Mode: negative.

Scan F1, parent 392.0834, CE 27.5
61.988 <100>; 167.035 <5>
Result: Level 4: C14H18NO12-.
Peak formulas, by exact mass: 167.035: C8H7O4-

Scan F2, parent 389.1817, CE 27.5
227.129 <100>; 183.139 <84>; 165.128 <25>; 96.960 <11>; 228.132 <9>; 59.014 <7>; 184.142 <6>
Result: Likely formula C18H30O9 ([M-H]-, ion C18H29O9-). Confidence 0.99.
Peak formulas, by exact mass: 227.129: C12H19O4- | 183.139: C11H19O2- | 165.128: C11H17O- | 59.014: C2H3O2-

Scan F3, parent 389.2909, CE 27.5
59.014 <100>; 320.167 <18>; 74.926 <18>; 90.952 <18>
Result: Ion formula C21H41O6-; adduct and structure open. Confidence 0.98.
Peak formulas, by exact mass: 59.014: C2H3O2-

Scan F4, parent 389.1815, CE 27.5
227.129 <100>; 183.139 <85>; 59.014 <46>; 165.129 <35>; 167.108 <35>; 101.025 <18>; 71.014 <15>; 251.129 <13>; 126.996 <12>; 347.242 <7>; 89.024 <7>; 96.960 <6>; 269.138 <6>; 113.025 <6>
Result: Likely formula C18H30O9 ([M-H]-, ion C18H29O9-). Confidence 0.96.
Peak formulas, by exact mass: 251.129: C14H19O4- | 227.129: C12H19O4- | 183.139: C11H19O2- | 167.108: C10H15O2- | 165.129: C11H17O- | 113.025: C5H5O3- | 101.025: C4H5O3- | 89.024: C3H5O3- | 71.014: C3H3O2- | 59.014: C2H3O2-

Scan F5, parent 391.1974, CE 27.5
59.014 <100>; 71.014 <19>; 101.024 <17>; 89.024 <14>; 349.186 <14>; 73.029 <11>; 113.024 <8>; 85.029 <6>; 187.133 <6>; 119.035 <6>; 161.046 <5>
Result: Ion formula C18H31O9-; adduct and structure open. Confidence 1.00.
Peak formulas, by exact mass: 187.133: C10H19O3- | 161.046: C6H9O5- | 119.035: C4H7O4- | 113.024: C5H5O3- | 101.024: C4H5O3- | 89.024: C3H5O3- | 85.029: C4H5O2- | 73.029: C3H5O2- | 71.014: C3H3O2- | 59.014: C2H3O2-

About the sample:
Organism listed for the study: Calliandra haematocephala
Acquired on: Q Exactive
Dataset: Reference metabolome of Calliandra haematocephala, several tissues, redundant spectra removed
